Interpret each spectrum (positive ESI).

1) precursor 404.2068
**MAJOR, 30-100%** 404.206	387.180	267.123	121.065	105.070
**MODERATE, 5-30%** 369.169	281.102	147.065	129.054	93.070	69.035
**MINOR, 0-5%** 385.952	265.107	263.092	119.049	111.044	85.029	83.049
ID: Likely formula C22H26O6 ([M+NH4]+, ion C22H30NO6+). tR 28 s.
Peak assignments: m/z 404.206 C22H30NO6+ precursor; m/z 387.180 C22H27O6+ loss of NH3; m/z 369.169 C22H25O5+ loss of H2O + NH3; m/z 281.102 C14H17O6+; m/z 267.123 C14H19O5+; m/z 147.065 C6H11O4+; m/z 129.054 C6H9O3+; m/z 121.065 C8H9O+; m/z 119.049 C8H7O+; m/z 111.044 C6H7O2+; m/z 105.070 C8H9+; m/z 93.070 C7H9+
Candidates for C22H26O6 [M+NH4]+, with the chance of each: 0.47 Cc1ccc(C2OC3COC(c4ccc(C)cc4)OC3C(C(O)CO)O2)cc1; 0.06 Cc1cccc(C2OC3COC(c4cccc(C)c4)OC3C(C(O)CO)O2)c1; 0.05 Cc1ccccc1C1OC2COC(c3ccccc3C)OC2C(C(O)CO)O1; 0.04 Cc1ccc(C2OCC(C3OC(c4ccc(C)cc4)OC3C(O)CO)O2)cc1; 0.38 other

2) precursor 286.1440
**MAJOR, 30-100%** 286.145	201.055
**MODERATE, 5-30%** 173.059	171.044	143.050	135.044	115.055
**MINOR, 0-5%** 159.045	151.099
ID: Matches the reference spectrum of Piperine. Formula C17H19NO3, ion [M+H]+, structure O=C(C=CC=Cc1ccc2c(c1)OCO2)N1CCCCC1. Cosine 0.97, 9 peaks. tR 38 s.
Peak assignments: m/z 286.145 C17H20NO3+ precursor; m/z 201.055 C12H9O3+ loss of C5H11N; m/z 173.059 C11H9O2+; m/z 171.044 C11H7O2+; m/z 159.045 C10H7O2+; m/z 143.050 C10H7O+; m/z 135.044 C8H7O2+; m/z 115.055 C9H7+

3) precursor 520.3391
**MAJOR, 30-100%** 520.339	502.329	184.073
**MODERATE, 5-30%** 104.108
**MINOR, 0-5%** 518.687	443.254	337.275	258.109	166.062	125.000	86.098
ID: Fragments are those of a lysophosphatidylcholine. Mass fits LPC 18:2, C26H50NO7P, as [M+H]+. The chain is known only by its carbons and double bonds. tR 81 s.
Peak assignments: m/z 520.339 C26H51NO7P+ precursor; m/z 502.329 C26H49NO6P+ loss of H2O; m/z 443.254 C23H40O6P+ loss of C3H11NO; m/z 337.275 C21H37O3+; m/z 258.109 C8H21NO6P+; m/z 184.073 C5H15NO4P+; m/z 166.062 C5H13NO3P+; m/z 125.000 C2H6O4P+; m/z 104.108 C5H14NO+

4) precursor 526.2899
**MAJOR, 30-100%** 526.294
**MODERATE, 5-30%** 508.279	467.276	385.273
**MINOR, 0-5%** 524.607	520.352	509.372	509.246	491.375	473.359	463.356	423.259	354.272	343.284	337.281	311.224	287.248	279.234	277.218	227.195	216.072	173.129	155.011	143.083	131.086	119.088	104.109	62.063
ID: lysophosphatidylethanolamine; LPE 22:6; C27H44NO7P; [M+H]+. Double-bond position and branching are not determined. tR 81 s.
Peak assignments: m/z 526.294 C27H45NO7P+ precursor; m/z 385.273 C25H37O3+; m/z 343.284 C20H39O4+; m/z 155.011 C3H8O5P+

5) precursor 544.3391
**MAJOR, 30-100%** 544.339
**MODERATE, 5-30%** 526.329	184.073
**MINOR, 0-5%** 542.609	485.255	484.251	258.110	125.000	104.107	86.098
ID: Lipid: LPC 20:4 (C28H50NO7P, [M+H]+). tR 85 s.
Peak assignments: m/z 544.339 C28H51NO7P+ precursor; m/z 526.329 C28H49NO6P+ loss of H2O; m/z 184.073 C5H15NO4P+; m/z 125.000 C2H6O4P+; m/z 104.107 C5H14NO+

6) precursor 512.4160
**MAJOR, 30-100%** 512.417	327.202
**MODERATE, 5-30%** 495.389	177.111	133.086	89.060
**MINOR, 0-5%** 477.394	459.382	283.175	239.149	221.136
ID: Likely formula C26H54O8 ([M+NH4]+, ion C26H58NO8+). tR 96 s.
Peak assignments: m/z 512.417 C26H58NO8+ precursor; m/z 495.389 C26H55O8+ loss of NH3; m/z 327.202 C14H31O8+; m/z 283.175 C12H27O7+; m/z 177.111 C8H17O4+; m/z 133.086 C6H13O3+; m/z 89.060 C4H9O2+
Candidates for C26H54O8 [M+NH4]+, with the chance of each: 0.18 Dodecylheptaglycol, CCCCCCCCCCCCOCCOCCOCCOCCOCCOCCOCCO; 0.07 CCCCCCCCCCC(C)OCCOCCOCCOCCOCCOCCOCCO (in silico); 0.06 CCCCCCCC(CCCC)OCCOCCOCCOCCOCCOCCOCCO; 0.69 other

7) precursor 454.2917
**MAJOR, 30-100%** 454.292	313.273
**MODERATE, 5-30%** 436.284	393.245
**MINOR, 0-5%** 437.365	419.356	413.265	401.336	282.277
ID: Fragments are those of a lysophosphatidylethanolamine. Mass fits LPE 16:0, C21H44NO7P, as [M+H]+. The spectrum gives chain length, not branching or attachment site. tR 104 s.
Peak assignments: m/z 454.292 C21H45NO7P+ precursor; m/z 436.284 C21H43NO6P+ loss of H2O; m/z 413.265 C19H42O7P+ loss of C2H3N; m/z 313.273 C19H37O3+

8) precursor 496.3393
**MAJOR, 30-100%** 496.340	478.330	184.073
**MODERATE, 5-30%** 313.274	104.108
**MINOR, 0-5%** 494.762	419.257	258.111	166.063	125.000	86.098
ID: LPC 16:0, C24H50NO7P, [M+H]+; lysophosphatidylcholine by its class-specific fragments. Branching and the place of the chain on the backbone are not determined. tR 105 s.
Peak assignments: m/z 496.340 C24H51NO7P+ precursor; m/z 478.330 C24H49NO6P+ loss of H2O; m/z 419.257 C21H40O6P+ loss of C3H11NO; m/z 313.274 C19H37O3+; m/z 258.111 C8H21NO6P+; m/z 184.073 C5H15NO4P+; m/z 125.000 C2H6O4P+

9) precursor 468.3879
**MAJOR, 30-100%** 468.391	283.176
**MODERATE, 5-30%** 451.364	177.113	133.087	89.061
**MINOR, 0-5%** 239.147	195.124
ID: Likely formula C24H50O7 ([M+NH4]+, ion C24H54NO7+). tR 106 s.
Peak assignments: m/z 468.391 C24H54NO7+ precursor; m/z 451.364 C24H51O7+ loss of NH3; m/z 283.176 C12H27O7+
Candidates for C24H50O7 [M+NH4]+, with the chance of each: 0.45 Hexaethylene glycol monododecyl ether, CCCCCCCCCCCCOCCOCCOCCOCCOCCOCCO; 0.04 CCCCCCCCCCC(C)OCCOCCOCCOCCOCCOCCO (in silico); 0.03 CCCCCCCC(CCCC)OCCOCCOCCOCCOCCOCCO; 0.48 other

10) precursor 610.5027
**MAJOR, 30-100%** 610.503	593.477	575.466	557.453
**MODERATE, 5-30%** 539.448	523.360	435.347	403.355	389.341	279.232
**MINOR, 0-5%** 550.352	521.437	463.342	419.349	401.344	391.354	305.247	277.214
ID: Likely formula C36H64O6 ([M+NH4]+, ion C36H68NO6+). tR 107 s.
Peak assignments: m/z 610.503 C36H68NO6+ precursor; m/z 593.477 C36H65O6+ loss of NH3; m/z 575.466 C36H63O5+ loss of H2O + NH3; m/z 557.453 C36H61O4+ loss of 2 H2O + NH3; m/z 539.448 C36H59O3+ loss of H9NO3; m/z 521.437 C36H57O2+ loss of H11NO4; m/z 435.347 C27H47O4+; m/z 403.355 C27H47O2+; m/z 389.341 C26H45O2+; m/z 279.232 C18H31O2+

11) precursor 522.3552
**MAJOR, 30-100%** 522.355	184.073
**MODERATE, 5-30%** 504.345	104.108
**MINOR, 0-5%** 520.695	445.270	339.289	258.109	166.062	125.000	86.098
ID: Lipid: LPC 18:1 (C26H52NO7P, [M+H]+). tR 112 s.
Peak assignments: m/z 522.355 C26H53NO7P+ precursor; m/z 504.345 C26H51NO6P+ loss of H2O; m/z 445.270 C23H42O6P+ loss of C3H11NO; m/z 339.289 C21H39O3+; m/z 258.109 C8H21NO6P+; m/z 184.073 C5H15NO4P+; m/z 125.000 C2H6O4P+; m/z 104.108 C5H14NO+

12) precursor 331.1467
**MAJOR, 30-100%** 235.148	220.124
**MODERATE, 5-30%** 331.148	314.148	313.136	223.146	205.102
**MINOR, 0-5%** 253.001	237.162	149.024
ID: Unknown. tR 114 s.

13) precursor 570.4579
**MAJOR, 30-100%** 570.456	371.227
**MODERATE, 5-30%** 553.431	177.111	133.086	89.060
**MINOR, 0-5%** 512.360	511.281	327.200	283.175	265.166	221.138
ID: Likely formula C29H60O9 ([M+NH4]+, ion C29H64NO9+). tR 115 s.
Peak assignments: m/z 570.456 C29H64NO9+ precursor; m/z 553.431 C29H61O9+ loss of NH3; m/z 371.227 C16H35O9+; m/z 327.200 C14H31O8+; m/z 177.111 C8H17O4+; m/z 133.086 C6H13O3+; m/z 89.060 C4H9O2+
Candidates for C29H60O9 [M+NH4]+, with the chance of each: 0.23 CCCCCCCCCCCC(C)OCCOCCOCCOCCOCCOCCOCCOCCO; 0.06 CCCCCCCCCCCCCOCCOCCOCCOCCOCCOCCOCCOCCO; 0.03 CCCCCCC(CCCCCC)OCCOCCOCCOCCOCCOCCOCCOCCO (in silico); 0.68 other

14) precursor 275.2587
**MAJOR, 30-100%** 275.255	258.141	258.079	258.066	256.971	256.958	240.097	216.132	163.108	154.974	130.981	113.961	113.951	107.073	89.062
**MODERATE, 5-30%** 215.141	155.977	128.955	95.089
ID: No confident match or formula. tR 116 s.

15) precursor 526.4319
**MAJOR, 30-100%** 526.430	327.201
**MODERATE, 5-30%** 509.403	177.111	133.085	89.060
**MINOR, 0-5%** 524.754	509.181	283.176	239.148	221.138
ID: Likely formula C27H56O8 ([M+NH4]+, ion C27H60NO8+). Likely class: Organooxygen compounds. tR 117 s.
Peak assignments: m/z 526.430 C27H60NO8+ precursor; m/z 509.403 C27H57O8+ loss of NH3; m/z 327.201 C14H31O8+; m/z 283.176 C12H27O7+

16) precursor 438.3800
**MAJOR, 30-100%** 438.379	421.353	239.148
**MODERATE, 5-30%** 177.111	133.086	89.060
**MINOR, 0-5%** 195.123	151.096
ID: Likely formula C23H48O6 ([M+NH4]+, ion C23H52NO6+). Likely class: Organooxygen compounds. tR 124 s.
Peak assignments: m/z 438.379 C23H52NO6+ precursor; m/z 421.353 C23H49O6+ loss of NH3; m/z 239.148 C10H23O6+
Candidates for C23H48O6 [M+NH4]+, with the chance of each: 0.20 2-[2-[2-[2-(2-tridecoxyethoxy)ethoxy]ethoxy]ethoxy]ethanol, CCCCCCCCCCCCCOCCOCCOCCOCCOCCO; 0.08 CCCCCCCCCCCC(C)OCCOCCOCCOCCOCCO (in silico); 0.03 CC(C)CC(C)CCCC(C)CCOCCOCCOCCOCCOCCO; 0.69 other

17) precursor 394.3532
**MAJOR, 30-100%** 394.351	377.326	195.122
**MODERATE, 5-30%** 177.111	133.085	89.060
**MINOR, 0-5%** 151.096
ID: Likely formula C21H44O5 ([M+NH4]+, ion C21H48NO5+). Likely class: Organooxygen compounds. tR 126 s.
Peak assignments: m/z 394.351 C21H48NO5+ precursor; m/z 377.326 C21H45O5+ loss of NH3; m/z 195.122 C8H19O5+
Candidates for C21H44O5 [M+NH4]+, with the chance of each: 0.26 2-[2-[2-(2-tridecoxyethoxy)ethoxy]ethoxy]ethanol, CCCCCCCCCCCCCOCCOCCOCCOCCO; 0.03 2-[2-[2-[2-(11-methyldodecoxy)ethoxy]ethoxy]ethoxy]ethanol, CC(C)CCCCCCCCCCOCCOCCOCCOCCO; 0.71 other

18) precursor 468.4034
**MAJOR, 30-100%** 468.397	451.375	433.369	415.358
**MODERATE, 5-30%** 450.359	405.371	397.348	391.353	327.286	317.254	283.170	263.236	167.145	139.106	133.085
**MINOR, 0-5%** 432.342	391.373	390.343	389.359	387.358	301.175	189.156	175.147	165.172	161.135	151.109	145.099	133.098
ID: Unassigned. tR 129 s.

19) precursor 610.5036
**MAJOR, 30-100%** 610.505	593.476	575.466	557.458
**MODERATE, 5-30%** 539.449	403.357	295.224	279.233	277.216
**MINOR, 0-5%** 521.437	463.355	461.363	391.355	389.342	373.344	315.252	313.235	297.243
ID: Likely formula C36H64O6 ([M+NH4]+, ion C36H68NO6+). tR 138 s.
Peak assignments: m/z 610.505 C36H68NO6+ precursor; m/z 593.476 C36H65O6+ loss of NH3; m/z 575.466 C36H63O5+ loss of H2O + NH3; m/z 557.458 C36H61O4+ loss of 2 H2O + NH3; m/z 403.357 C27H47O2+; m/z 389.342 C26H45O2+; m/z 297.243 C18H33O3+; m/z 279.233 C18H31O2+; m/z 277.216 C18H29O2+

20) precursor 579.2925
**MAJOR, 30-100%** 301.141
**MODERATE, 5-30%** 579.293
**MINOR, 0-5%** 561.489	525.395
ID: Ion formula C32H44NaO8+; adduct and structure open. tR 143 s.
Peak assignments: m/z 579.293 C32H44NaO8+ precursor; m/z 301.141 C16H22NaO4+

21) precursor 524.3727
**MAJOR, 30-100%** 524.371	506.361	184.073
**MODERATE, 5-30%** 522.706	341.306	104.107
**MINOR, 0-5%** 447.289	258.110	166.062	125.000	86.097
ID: [M+H]+ of LPC 18:0, C26H54NO7P (rule-based lipid annotation). The spectrum gives chain length, not branching or attachment site. tR 145 s.
Peak assignments: m/z 524.371 C26H55NO7P+ precursor; m/z 506.361 C26H53NO6P+ loss of H2O; m/z 447.289 C23H44O6P+ loss of C3H11NO; m/z 341.306 C21H41O3+; m/z 258.110 C8H21NO6P+; m/z 184.073 C5H15NO4P+; m/z 166.062 C5H13NO3P+; m/z 125.000 C2H6O4P+; m/z 104.107 C5H14NO+

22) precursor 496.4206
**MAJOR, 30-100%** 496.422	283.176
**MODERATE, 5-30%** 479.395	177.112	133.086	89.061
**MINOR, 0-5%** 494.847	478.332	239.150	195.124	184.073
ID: Likely formula C26H54O7 ([M+NH4]+, ion C26H58NO7+). Likely class: Organooxygen compounds. tR 147 s.
Peak assignments: m/z 496.422 C26H58NO7+ precursor; m/z 479.395 C26H55O7+ loss of NH3; m/z 283.176 C12H27O7+
Candidates for C26H54O7 [M+NH4]+, with the chance of each: 0.30 3,6,9,12,15,18-Hexaoxadotriacontan-1-ol, CCCCCCCCCCCCCCOCCOCCOCCOCCOCCOCCO; 0.07 CCCCCCCCCCCCC(C)OCCOCCOCCOCCOCCOCCO (in silico); 0.63 other

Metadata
Source: Homo sapiens
Sample: material: serum; time: 1 month; method: positive mode QTOF; treatment: subcutaneous leptin; clinical group: fatty liver disease (NAFLD)
Project: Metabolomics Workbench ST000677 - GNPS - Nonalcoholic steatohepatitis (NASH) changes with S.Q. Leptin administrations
Keywords: Metabolomics Workbench, ST000677, MS analysis
MassIVE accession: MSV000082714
